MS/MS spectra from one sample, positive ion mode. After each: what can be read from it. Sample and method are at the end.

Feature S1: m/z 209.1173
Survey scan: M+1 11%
46.964:46 51.073:51 76.891:48 135.080:742[C9H11O+] 198.822:52 209.117:999[C12H17O3+ (precursor)]
-> Ion formula C12H17O3+; adduct and structure open. RT = 80 s Collision energy 23.

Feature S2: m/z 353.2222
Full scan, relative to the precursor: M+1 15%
162.128:999[C11H16N+] 166.043:21 202.066:35 244.157:470[C15H20N2O+•] 294.185:37 320.249:23 322.180:45[C21H24NO2+] 335.212:242[C22H27N2O+] 353.223:642[C22H29N2O2+ (precursor)]
-> Ion formula C22H29N2O2+; adduct and structure open. Likely class: Oxazinanes. RT = 91 s Collision energy 23.

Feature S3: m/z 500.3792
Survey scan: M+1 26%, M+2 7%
59.049:882[C3H7O+] 68.881:121 115.075:132[C6H11O2+] 116.994:106 117.091:999[C6H13O2+] 170.066:119[C4H12NO6+] 171.838:147 175.133:928[C9H19O3+] 233.174:473[C12H25O4+] 249.170:131[C12H25O5+] 268.887:140 407.188:124 483.354:378[C24H51O9+]
-> [M+NH4]+ of C24H50O9: PPG (8), CC(O)COC(C)COC(C)COC(C)COC(C)COC(C)COC(C)COC(C)CO. RT = 107 s Collision energy 23.
Structure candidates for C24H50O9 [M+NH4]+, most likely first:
PPG (8), CC(O)COC(C)COC(C)COC(C)COC(C)COC(C)COC(C)COC(C)CO (0.91)
something else (0.09)

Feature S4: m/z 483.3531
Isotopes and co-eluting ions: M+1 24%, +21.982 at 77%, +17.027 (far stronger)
57.034:121[C3H5O+] 59.049:999[C3H7O+] 93.048:28 115.075:38[C6H11O2+] 117.091:714[C6H13O2+] 157.123:32 175.133:322[C9H19O3+] 233.175:116[C12H25O4+]
-> Neutral formula C24H50O9 ([M+H]+); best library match PPG (8), SMILES CC(O)COC(C)COC(C)COC(C)COC(C)COC(C)COC(C)COC(C)CO. Stereochemistry is not determined. (Organooxygen compounds). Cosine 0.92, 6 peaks. RT = 112 s Collision energy 23.

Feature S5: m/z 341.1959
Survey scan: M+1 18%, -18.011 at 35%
83.086:235[C6H11+] 99.080:616[C6H11O+] 155.107:264[C9H15O2+] 171.102:508[C9H15O3+] 185.233:99 202.117:82 267.122:148[C14H19O5+] 341.194:999[C18H29O6+ (precursor)]
-> Tentative composition C18H29O6+. RT = 117 s Collision energy 23.

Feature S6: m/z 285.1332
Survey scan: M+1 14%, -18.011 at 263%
54.981:67 107.049:173[C7H7O+] 119.070:126[C5H11O3+] 229.217:63 267.123:999[C14H19O5+] 285.130:80[C14H21O6+ (precursor)]
-> Ion C14H21O6+, likely [M+H]+ of C14H20O6; structure open. Likely class: Fatty Acyls. RT = 129 s Collision energy 23.
Structure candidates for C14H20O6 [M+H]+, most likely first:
O=C(CCc1ccc(O)cc1)OCC(CO)(CO)CO (in silico) (0.21)
something else (0.79)

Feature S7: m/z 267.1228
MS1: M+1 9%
71.049:32[C4H7O+] 83.049:53[C5H7O+] 101.060:52[C5H9O2+] 107.049:140[C7H7O+] 149.060:16[C9H9O2+] 159.080:20[C11H11O+] 161.081:18[C7H13O4+] 202.089:6 267.123:999[C14H19O5+ (precursor)]
-> Ion formula C14H19O5+; adduct and structure open. RT = 131 s Collision energy 23.

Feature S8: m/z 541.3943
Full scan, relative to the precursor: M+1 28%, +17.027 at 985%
59.049:999[C3H7O+] 80.948:73 117.091:795[C6H13O2+] 122.102:49 175.133:294[C9H19O3+] 233.175:117[C12H25O4+] 233.228:59 375.780:46 520.669:52
-> [M+H]+ of C27H56O10: PPG (9), CC(O)COC(C)COC(C)COC(C)COC(C)COC(C)COC(C)COC(C)COC(C)CO. Likely class: Organooxygen compounds. RT = 131 s Collision energy 23.
Structure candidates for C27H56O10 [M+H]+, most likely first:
PPG (9), CC(O)COC(C)COC(C)COC(C)COC(C)COC(C)COC(C)COC(C)COC(C)CO (0.91)
something else (0.09)

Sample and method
Sample origin: Homo sapiens
Instrument: Thermo Orbitrap Exploris 240
Study design: Human fibroblasts were infected with HCMV or mock-infected and fed a deuterium-labeled LPC(17:0) tracer or ethanol vehicle. Lipids were extracted at 24, 48 and 72 hours post infection to measure PC synthesis via the Lands cycle.
Time: 48 hours post infection
Strain: HFF-hTERT fibroblasts
Material: cultured fibroblast cells
Treatment: mock infection
Sample: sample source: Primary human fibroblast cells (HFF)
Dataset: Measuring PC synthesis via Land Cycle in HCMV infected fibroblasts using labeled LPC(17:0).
